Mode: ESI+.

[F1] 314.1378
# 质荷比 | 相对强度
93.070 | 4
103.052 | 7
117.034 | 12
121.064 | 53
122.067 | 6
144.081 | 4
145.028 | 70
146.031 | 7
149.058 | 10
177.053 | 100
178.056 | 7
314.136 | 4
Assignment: [M+H]+ of feruloyltyramine (C18H19NO4); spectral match. COc1cc(C=CC(=O)NCCc2ccc(O)cc2)ccc1O. (Benzenoids > Phenols). Eluted at 255 s.
Peak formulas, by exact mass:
  93.070 C7H9+
  117.034 C8H5O+
  121.064 C8H9O+ from *CCc1ccc(O)cc1
  145.028 C9H5O2+
  149.058 C9H9O2+ from *C=Cc1ccc(O)c(OC)c1
  177.053 C10H9O3+ feruloyl acylium
  314.136 C18H20NO4+ (precursor)

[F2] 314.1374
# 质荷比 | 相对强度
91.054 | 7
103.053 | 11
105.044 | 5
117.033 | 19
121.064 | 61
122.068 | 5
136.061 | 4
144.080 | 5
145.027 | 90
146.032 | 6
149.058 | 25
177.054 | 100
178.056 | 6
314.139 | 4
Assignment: [M+H]+ of feruloyltyramine (C18H19NO4); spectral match. COc1cc(C=CC(=O)NCCc2ccc(O)cc2)ccc1O. Compound class: Benzenoids / Phenols. Eluted at 256 s.
Peak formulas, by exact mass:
  91.054 C7H7+ benzyl/tropylium
  103.053 C8H7+
  117.033 C8H5O+
  121.064 C8H9O+ from *CCc1ccc(O)cc1
  145.027 C9H5O2+
  149.058 C9H9O2+ from *C=Cc1ccc(O)c(OC)c1
  177.054 C10H9O3+ feruloyl acylium
  314.139 C18H20NO4+ (precursor)

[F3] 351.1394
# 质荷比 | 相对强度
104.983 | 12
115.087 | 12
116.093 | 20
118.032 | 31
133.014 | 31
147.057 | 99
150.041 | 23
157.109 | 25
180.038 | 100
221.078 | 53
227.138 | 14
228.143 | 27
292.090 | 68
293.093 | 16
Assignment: No confident match or formula. Eluted at 267 s.

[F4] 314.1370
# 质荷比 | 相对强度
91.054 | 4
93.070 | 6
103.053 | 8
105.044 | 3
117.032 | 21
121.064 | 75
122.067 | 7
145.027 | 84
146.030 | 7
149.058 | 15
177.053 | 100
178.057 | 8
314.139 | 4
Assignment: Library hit: feruloyltyramine; C18H19NO4; [M+H]+; COc1cc(C=CC(=O)NCCc2ccc(O)cc2)ccc1O. Eluted at 267 s.
Peak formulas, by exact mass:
  91.054 C7H7+ benzyl/tropylium
  93.070 C7H9+
  103.053 C8H7+
  117.032 C8H5O+
  121.064 C8H9O+ from *CCc1ccc(O)cc1
  145.027 C9H5O2+
  149.058 C9H9O2+ from *C=Cc1ccc(O)c(OC)c1
  177.053 C10H9O3+ feruloyl acylium
  314.139 C18H20NO4+ (precursor)

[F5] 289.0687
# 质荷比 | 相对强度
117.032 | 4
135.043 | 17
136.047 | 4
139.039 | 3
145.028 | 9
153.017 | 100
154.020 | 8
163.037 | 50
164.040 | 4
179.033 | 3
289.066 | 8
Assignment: [M+H]+, C15H12O6, O=C1CC(c2ccc(O)c(O)c2)Oc2cc(O)cc(O)c21, Eriodictyol [level 2] Could also be 3-(3,4-Dihydroxyphenyl)-1-(2,4,6-trihydroxyphenyl)prop-2-en-1-one (O=C(C=Cc1ccc(O)c(O)c1)c1c(O)cc(O)cc1O). (Flavonoids). Eluted at 268 s.
Peak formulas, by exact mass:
  117.032 C8H5O+
  135.043 C8H7O2+
  139.039 C7H7O3+
  145.028 C9H5O2+
  153.017 C7H5O4+
  163.037 C9H7O3+
  179.033 C9H7O4+
  289.066 C15H13O6+ (precursor)

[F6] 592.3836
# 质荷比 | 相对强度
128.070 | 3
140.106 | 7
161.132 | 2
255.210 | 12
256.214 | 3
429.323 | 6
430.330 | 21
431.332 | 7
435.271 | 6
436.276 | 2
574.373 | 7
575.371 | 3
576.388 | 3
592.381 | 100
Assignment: Ion C33H54NO8+, likely [M+H]+ of C33H53NO8; structure open. Class: Steroids and steroid derivatives. Estimated probability 0.96. Eluted at 270 s.
Peak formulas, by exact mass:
  128.070 C6H10NO2+
  140.106 C8H14NO+
  161.132 C12H17+
  255.210 C19H27+
  430.330 C27H44NO3+
  435.271 C25H39O6+
  574.373 C33H52NO7+ loss of H2O
  592.381 C33H54NO8+ (precursor)

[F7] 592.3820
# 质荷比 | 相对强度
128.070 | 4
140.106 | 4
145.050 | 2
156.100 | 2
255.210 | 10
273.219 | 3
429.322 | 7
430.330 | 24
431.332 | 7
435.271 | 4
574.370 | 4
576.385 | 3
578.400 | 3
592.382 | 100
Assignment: Ion C33H54NO8+, likely [M+H]+ of C33H53NO8; structure open. Class: Steroids and steroid derivatives. Estimated probability 0.94. Eluted at 271 s.
Peak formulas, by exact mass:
  128.070 C6H10NO2+
  140.106 C8H14NO+
  156.100 C8H14NO2+
  255.210 C19H27+
  273.219 C19H29O+
  430.330 C27H44NO3+
  435.271 C25H39O6+
  574.370 C33H52NO7+ loss of H2O
  592.382 C33H54NO8+ (precursor)

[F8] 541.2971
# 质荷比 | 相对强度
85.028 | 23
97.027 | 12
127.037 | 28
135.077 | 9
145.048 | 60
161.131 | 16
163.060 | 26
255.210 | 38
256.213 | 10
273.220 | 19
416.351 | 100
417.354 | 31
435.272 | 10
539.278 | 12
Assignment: Not annotated. Eluted at 271 s.

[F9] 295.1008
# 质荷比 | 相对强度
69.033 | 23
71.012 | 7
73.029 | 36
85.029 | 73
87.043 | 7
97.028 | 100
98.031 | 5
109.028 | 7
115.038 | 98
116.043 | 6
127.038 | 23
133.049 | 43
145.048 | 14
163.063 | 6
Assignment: The ion is C11H19O9+. Estimated probability 1.00. Eluted at 273 s.
Peak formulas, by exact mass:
  69.033 C4H5O+
  71.012 C3H3O2+
  73.029 C3H5O2+
  85.029 C4H5O2+
  87.043 C4H7O2+
  97.028 C5H5O2+
  109.028 C6H5O2+
  115.038 C5H7O3+
  127.038 C6H7O3+
  133.049 C5H9O4+
  145.048 C6H9O4+

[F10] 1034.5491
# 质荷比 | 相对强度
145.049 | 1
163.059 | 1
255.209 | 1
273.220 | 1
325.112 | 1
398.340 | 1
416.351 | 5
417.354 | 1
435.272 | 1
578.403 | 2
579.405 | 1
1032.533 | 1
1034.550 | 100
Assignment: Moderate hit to Tomatine, CC1CCC2(NC1)OC1CC3C4CCC5CC(OC6OC(CO)C(OC7OC(CO)C(O)C(OC8OCC(O)C(O)C8O)C7OC7OC(CO)C(O)C(O)C7O)C(O)C6O)CCC5(C)C4CCC3(C)C1C2C; C50H83NO21 as [M+H]+. The formula is firmer than the structure. Compound class: Lipids and lipid-like molecules / Steroids and steroid derivatives. Eluted at 273 s.
Peak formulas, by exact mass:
  145.049 C6H9O4+
  163.059 C6H11O5+
  255.209 C19H27+
  273.220 C19H29O+
  325.112 C12H21O10+
  398.340 C27H44NO+
  416.351 C27H46NO2+
  435.272 C25H39O6+
  1034.550 C50H84NO21+ (precursor)

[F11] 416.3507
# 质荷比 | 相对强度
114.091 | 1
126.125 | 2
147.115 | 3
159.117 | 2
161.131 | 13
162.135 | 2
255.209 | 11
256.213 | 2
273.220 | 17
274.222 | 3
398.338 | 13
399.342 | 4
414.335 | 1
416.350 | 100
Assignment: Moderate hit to Tomatidine, C12CCC3C(CCC4(C)C3CC3OC5(CCC(C)CN5)C(C)C34)C1(C)CCC(O)C2; C27H45NO2 as [M+H]+. The formula is firmer than the structure. Belongs to Lipids and lipid-like molecules / Steroids and steroid derivatives. Possibly an in-source product of F8. Eluted at 275 s.
Peak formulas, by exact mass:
  114.091 C6H12NO+
  147.115 C11H15+
  159.117 C12H15+
  161.131 C12H17+
  255.209 C19H27+
  273.220 C19H29O+
  398.338 C27H44NO+ loss of H2O
  416.350 C27H46NO2+ (precursor)

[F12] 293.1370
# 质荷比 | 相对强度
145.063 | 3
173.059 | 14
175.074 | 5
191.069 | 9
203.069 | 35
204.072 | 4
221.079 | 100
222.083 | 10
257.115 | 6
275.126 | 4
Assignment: The ion is C16H21O5+. Estimated probability 1.00. Eluted at 276 s.
Structure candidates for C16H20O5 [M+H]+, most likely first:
  Coriandrone B, COc1cc2c(c3c1CC(O)C(C)(C)O3)C(=O)OC(C)C2, p=15%
  C=C(C)C(O)Cc1c(OC)cc2c(c1O)C(=O)OC(C)C2, p=7%
  COc1cc2c(c(O)c1CC1OC1(C)C)C(=O)OC(C)C2 (in silico), p=5%
  Coriandrone A, COc1cc2c(c3c1CC(C(C)(C)O)O3)C(=O)OC(C)C2, p=5%
  other, p=68%
Peak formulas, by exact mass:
  173.059 C11H9O2+
  175.074 C11H11O2+
  191.069 C11H11O3+
  203.069 C12H11O3+ loss of C4H10O2
  221.079 C12H13O4+ loss of C4H8O
  257.115 C16H17O3+ loss of 2 H2O

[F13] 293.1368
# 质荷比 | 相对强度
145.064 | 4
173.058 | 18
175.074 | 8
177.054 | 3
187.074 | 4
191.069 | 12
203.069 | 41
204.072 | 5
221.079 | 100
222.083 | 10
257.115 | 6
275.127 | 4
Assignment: The ion is C16H21O5+. Class: Benzopyrans. Estimated probability 1.00. Eluted at 277 s.
Structure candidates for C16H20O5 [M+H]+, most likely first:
  Coriandrone B, COc1cc2c(c3c1CC(O)C(C)(C)O3)C(=O)OC(C)C2, p=15%
  C=C(C)C(O)Cc1c(OC)cc2c(c1O)C(=O)OC(C)C2, p=7%
  COc1cc2c(c(O)c1CC1OC1(C)C)C(=O)OC(C)C2 (in silico), p=5%
  Coriandrone A, COc1cc2c(c3c1CC(C(C)(C)O)O3)C(=O)OC(C)C2, p=5%
  other, p=68%
Peak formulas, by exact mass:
  145.064 C10H9O+
  173.058 C11H9O2+
  175.074 C11H11O2+
  191.069 C11H11O3+
  203.069 C12H11O3+ loss of C4H10O2
  221.079 C12H13O4+ loss of C4H8O
  257.115 C16H17O3+ loss of 2 H2O

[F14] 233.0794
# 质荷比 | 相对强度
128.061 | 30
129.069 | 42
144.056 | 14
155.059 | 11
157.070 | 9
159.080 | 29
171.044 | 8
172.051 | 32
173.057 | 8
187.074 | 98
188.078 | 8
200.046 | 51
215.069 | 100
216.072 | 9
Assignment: The ion is C13H13O4+. Estimated probability 1.00. Eluted at 291 s.
Peak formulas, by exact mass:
  129.069 C10H9+
  159.080 C11H11O+ loss of C2H2O3
  171.044 C11H7O2+ loss of C2H6O2
  187.074 C12H11O2+ loss of CH2O2
  215.069 C13H11O3+ loss of H2O

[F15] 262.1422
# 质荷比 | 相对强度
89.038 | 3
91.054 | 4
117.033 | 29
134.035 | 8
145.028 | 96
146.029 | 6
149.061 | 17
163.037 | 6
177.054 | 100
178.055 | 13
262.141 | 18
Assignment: The ion is C15H20NO3+. Estimated probability 1.00. Eluted at 291 s.
Peak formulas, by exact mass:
  117.033 C8H5O+
  145.028 C9H5O2+
  177.054 C10H9O3+ loss of C5H11N
  262.141 C15H20NO3+ (precursor)

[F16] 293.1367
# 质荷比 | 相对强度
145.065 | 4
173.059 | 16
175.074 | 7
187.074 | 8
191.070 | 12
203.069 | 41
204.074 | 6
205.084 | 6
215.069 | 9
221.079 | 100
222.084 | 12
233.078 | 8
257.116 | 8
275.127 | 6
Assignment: The ion is C16H21O5+. Class: Benzopyrans. Estimated probability 1.00. Eluted at 292 s.
Structure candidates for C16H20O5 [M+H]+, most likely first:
  Coriandrone B, COc1cc2c(c3c1CC(O)C(C)(C)O3)C(=O)OC(C)C2, p=15%
  C=C(C)C(O)Cc1c(OC)cc2c(c1O)C(=O)OC(C)C2, p=7%
  COc1cc2c(c(O)c1CC1OC1(C)C)C(=O)OC(C)C2 (in silico), p=5%
  Coriandrone A, COc1cc2c(c3c1CC(C(C)(C)O)O3)C(=O)OC(C)C2, p=5%
  other, p=68%
Peak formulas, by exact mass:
  173.059 C11H9O2+
  175.074 C11H11O2+
  187.074 C12H11O2+
  191.070 C11H11O3+
  203.069 C12H11O3+ loss of C4H10O2
  205.084 C12H13O3+ loss of C4H8O2
  215.069 C13H11O3+ loss of C3H10O2
  221.079 C12H13O4+ loss of C4H8O
  233.078 C13H13O4+ loss of C3H8O
  257.116 C16H17O3+ loss of 2 H2O
  275.127 C16H19O4+ loss of H2O

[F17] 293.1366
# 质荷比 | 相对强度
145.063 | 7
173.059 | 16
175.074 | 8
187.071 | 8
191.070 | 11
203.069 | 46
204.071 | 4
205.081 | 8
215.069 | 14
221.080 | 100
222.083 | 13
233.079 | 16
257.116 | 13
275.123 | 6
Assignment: The ion is C16H21O5+. Class: Benzopyrans. Estimated probability 1.00. Eluted at 294 s.
Structure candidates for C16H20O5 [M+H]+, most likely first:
  Coriandrone B, COc1cc2c(c3c1CC(O)C(C)(C)O3)C(=O)OC(C)C2, p=15%
  C=C(C)C(O)Cc1c(OC)cc2c(c1O)C(=O)OC(C)C2, p=7%
  COc1cc2c(c(O)c1CC1OC1(C)C)C(=O)OC(C)C2 (in silico), p=5%
  Coriandrone A, COc1cc2c(c3c1CC(C(C)(C)O)O3)C(=O)OC(C)C2, p=5%
  other, p=68%
Peak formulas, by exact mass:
  173.059 C11H9O2+
  175.074 C11H11O2+
  191.070 C11H11O3+
  203.069 C12H11O3+ loss of C4H10O2
  215.069 C13H11O3+ loss of C3H10O2
  221.080 C12H13O4+ loss of C4H8O
  233.079 C13H13O4+ loss of C3H8O
  257.116 C16H17O3+ loss of 2 H2O

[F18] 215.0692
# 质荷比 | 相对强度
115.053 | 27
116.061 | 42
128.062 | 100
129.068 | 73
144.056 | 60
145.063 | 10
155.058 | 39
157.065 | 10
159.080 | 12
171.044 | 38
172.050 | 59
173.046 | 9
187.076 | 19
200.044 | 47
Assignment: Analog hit: 8-(2-hydroxypropan-2-yl)furo[2,3-h]chromen-2-one | CC(C)(O)c1cc2c(ccc3ccc(=O)oc32)o1 | [M+H-H2O]+ | delta -12.0000 | -C. Ion formula C13H11O3+. The formula is firmer than the structure. Co-elutes with F14, which gives this ion as a fragment: possibly formed in the source. Eluted at 294 s.
Peak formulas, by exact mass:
  115.053 C9H7+
  129.068 C10H9+ loss of C3H2O3
  159.080 C11H11O+ loss of C2O2
  171.044 C11H7O2+ loss of C2H4O
  187.076 C12H11O2+ loss of CO

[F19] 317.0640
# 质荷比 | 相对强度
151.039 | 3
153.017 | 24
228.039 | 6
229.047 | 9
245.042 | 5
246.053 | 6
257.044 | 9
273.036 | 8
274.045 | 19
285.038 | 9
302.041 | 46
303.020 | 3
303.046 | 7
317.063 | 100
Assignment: The ion is C16H13O7+. Class: Flavonoids. Estimated probability 1.00. Eluted at 305 s.
Peak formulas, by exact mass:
  151.039 C8H7O3+
  153.017 C7H5O4+
  229.047 C13H9O4+ loss of C3H4O3
  245.042 C13H9O5+ loss of C3H4O2
  257.044 C14H9O5+ loss of C2H4O2
  273.036 C14H9O6+ loss of C2H4O
  285.038 C15H9O6+ loss of CH4O
  317.063 C16H13O7+ (precursor)

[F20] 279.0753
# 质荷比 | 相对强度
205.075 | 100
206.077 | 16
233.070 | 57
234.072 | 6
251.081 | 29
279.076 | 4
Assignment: Ion C16H11N2O3+, likely [M+H]+ of C16H10N2O3; structure open. Estimated probability 0.99. Eluted at 308 s.
Structure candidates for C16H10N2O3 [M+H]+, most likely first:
  1-(furan-3-yl)-9H-pyrido[3,4-b]indole-3-carboxylic acid, O=C(O)c1cc2c([nH]c3ccccc32)c(-c2ccoc2)n1, p=17%
  Dehydroxymethylflazine, O=C(O)c1cc2c([nH]c3ccccc32)c(-c2ccco2)n1, p=15%
  other, p=68%
Peak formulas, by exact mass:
  205.075 C14H9N2+ loss of C2H2O3
  233.070 C15H9N2O+ loss of CH2O2
  251.081 C15H11N2O2+ loss of CO
  279.076 C16H11N2O3+ (precursor)

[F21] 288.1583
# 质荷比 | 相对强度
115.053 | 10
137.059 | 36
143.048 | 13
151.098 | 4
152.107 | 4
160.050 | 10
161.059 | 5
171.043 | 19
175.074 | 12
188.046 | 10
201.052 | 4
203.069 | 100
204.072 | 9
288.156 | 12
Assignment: The ion is C17H22NO3+. Class: Phenols. Estimated probability 1.00. Eluted at 318 s.
Peak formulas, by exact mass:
  115.053 C9H7+
  137.059 C8H9O2+
  143.048 C10H7O+
  152.107 C9H14NO+
  161.059 C10H9O2+
  171.043 C11H7O2+
  175.074 C11H11O2+
  201.052 C12H9O3+ loss of C5H13N
  203.069 C12H11O3+ loss of C5H11N
  288.156 C17H22NO3+ (precursor)

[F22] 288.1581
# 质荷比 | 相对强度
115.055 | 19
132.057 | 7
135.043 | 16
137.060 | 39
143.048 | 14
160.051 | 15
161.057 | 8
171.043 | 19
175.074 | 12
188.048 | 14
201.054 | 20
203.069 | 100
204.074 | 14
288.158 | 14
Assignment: The ion is C17H22NO3+. Class: Phenols. Estimated probability 1.00. Eluted at 328 s.
Peak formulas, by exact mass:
  115.055 C9H7+
  135.043 C8H7O2+
  137.060 C8H9O2+
  143.048 C10H7O+
  171.043 C11H7O2+
  175.074 C11H11O2+
  201.054 C12H9O3+ loss of C5H13N
  203.069 C12H11O3+ loss of C5H11N
  288.158 C17H22NO3+ (precursor)

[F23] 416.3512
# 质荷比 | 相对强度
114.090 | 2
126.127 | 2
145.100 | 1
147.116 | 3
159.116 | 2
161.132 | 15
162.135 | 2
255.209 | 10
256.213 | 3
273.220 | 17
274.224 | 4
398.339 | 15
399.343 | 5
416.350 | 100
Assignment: C27H45NO2, seen as [M+H]+. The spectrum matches Tomatidine, CC1CCC2(NC1)OC1CC3C4CCC5CC(O)CCC5(C)C4CCC3(C)C1C2C (MSI level 2). Eluted at 332 s.
Peak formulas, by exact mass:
  114.090 C6H12NO+
  126.127 C8H16N+
  145.100 C11H13+
  147.116 C11H15+
  159.116 C12H15+
  161.132 C12H17+
  255.209 C19H27+
  273.220 C19H29O+
  398.339 C27H44NO+ loss of H2O
  416.350 C27H46NO2+ (precursor)

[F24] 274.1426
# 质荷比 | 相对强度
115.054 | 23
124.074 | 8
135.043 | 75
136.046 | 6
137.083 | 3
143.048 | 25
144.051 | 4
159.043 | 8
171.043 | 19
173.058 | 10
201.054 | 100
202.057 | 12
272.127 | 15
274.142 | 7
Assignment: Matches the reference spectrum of Piperlonguminine. Formula C16H19NO3, ion [M+H]+, structure CC(C)CNC(=O)C=CC=Cc1ccc2c(c1)OCO2. Compound class: Organoheterocyclic compounds > Benzodioxoles. Eluted at 333 s.
Peak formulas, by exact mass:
  115.054 C9H7+
  135.043 C8H7O2+
  143.048 C10H7O+
  159.043 C10H7O2+
  171.043 C11H7O2+
  173.058 C11H9O2+ from *C=CC=Cc1ccc2c(c1)OCO2
  201.054 C12H9O3+ from *C(=O)C=CC=Cc1ccc2c(c1)OCO2
  274.142 C16H20NO3+ (precursor)

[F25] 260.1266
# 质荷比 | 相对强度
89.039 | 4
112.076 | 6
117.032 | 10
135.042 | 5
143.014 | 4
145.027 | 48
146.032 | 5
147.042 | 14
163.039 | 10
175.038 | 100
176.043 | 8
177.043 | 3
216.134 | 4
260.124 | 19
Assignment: [M+H]+ of Ilepcimide (C15H17NO3); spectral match. O=C(C=Cc1ccc2c(c1)OCO2)N1CCCCC1. (Phenylpropanoids and polyketides > Cinnamic acids and derivatives). Eluted at 333 s.
Peak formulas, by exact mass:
  89.039 C7H5+
  112.076 C6H10NO+ from *C(=O)N1CCCCC1
  117.032 C8H5O+
  145.027 C9H5O2+
  163.039 C9H7O3+ caffeoyl acylium
  175.038 C10H7O3+ from *C(=O)C=Cc1ccc2c(c1)OCO2
  260.124 C15H18NO3+ (precursor)

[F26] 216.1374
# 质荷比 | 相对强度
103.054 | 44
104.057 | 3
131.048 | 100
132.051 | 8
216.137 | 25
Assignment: The ion is C14H18NO+. Class: Cinnamic acids and derivatives. Estimated probability 1.00. Eluted at 335 s.
Peak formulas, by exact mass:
  103.054 C8H7+
  131.048 C9H7O+ loss of C5H11N
  216.137 C14H18NO+ (precursor)

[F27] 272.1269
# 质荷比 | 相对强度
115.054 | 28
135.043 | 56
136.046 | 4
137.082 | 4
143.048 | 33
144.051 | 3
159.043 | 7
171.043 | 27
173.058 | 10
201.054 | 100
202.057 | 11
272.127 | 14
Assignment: C16H17NO3, seen as [M+H]+. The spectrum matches Piperyline, O=C(C=CC=Cc1ccc2c(c1)OCO2)N1CCCC1 (MSI level 2). Eluted at 336 s.
Peak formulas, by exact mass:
  115.054 C9H7+
  135.043 C8H7O2+
  143.048 C10H7O+
  159.043 C10H7O2+
  171.043 C11H7O2+
  173.058 C11H9O2+ from *C=CC=Cc1ccc2c(c1)OCO2
  201.054 C12H9O3+ from *C(=O)C=CC=Cc1ccc2c(c1)OCO2
  272.127 C16H18NO3+ (precursor)

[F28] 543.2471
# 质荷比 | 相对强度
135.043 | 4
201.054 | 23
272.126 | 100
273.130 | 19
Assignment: The ion is C32H35N2O6+. Class: Benzodioxoles. Estimated probability 1.00. Eluted at 336 s.
Peak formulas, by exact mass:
  201.054 C12H9O3+
  272.126 C16H18NO3+

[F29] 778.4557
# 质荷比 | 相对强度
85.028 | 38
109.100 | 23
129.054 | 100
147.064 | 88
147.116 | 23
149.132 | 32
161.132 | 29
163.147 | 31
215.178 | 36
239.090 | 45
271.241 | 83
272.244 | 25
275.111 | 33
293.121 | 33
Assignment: Ion C38H68NO15+, likely [M+NH4]+ of C38H64O15; structure open. Class: Prenol lipids. Estimated probability 0.99. Eluted at 341 s.
Peak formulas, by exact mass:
  85.028 C4H5O2+
  109.100 C8H13+
  129.054 C6H9O3+
  147.064 C6H11O4+
  147.116 C11H15+
  149.132 C11H17+
  161.132 C12H17+
  163.147 C12H19+
  215.178 C16H23+
  239.090 C12H15O5+
  271.241 C20H31+
  275.111 C12H19O7+
  293.121 C12H21O8+

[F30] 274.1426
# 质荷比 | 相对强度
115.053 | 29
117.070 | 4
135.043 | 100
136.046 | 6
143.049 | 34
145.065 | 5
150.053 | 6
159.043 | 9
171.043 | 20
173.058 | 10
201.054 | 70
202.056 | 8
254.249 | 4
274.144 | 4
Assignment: C16H19NO3, seen as [M+H]+. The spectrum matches Piperlonguminine, CC(C)CNC(=O)C=CC=Cc1ccc2c(c1)OCO2 (MSI level 2). Compound class: Organoheterocyclic compounds > Benzodioxoles. Eluted at 354 s.
Peak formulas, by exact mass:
  115.053 C9H7+
  117.070 C9H9+
  135.043 C8H7O2+
  143.049 C10H7O+
  145.065 C10H9O+
  159.043 C10H7O2+
  171.043 C11H7O2+
  173.058 C11H9O2+ from *C=CC=Cc1ccc2c(c1)OCO2
  201.054 C12H9O3+ from *C(=O)C=CC=Cc1ccc2c(c1)OCO2
  274.144 C16H20NO3+ (precursor)

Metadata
Source given for the study: food metagenome
Acquired on: maXis
Extract: ethanol-water
Method: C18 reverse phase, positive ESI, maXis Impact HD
Material: food
Data set: GFOP - Food - Plate1-26;28
Tags: Food, Global FoodOmics, GFOP, Beverage
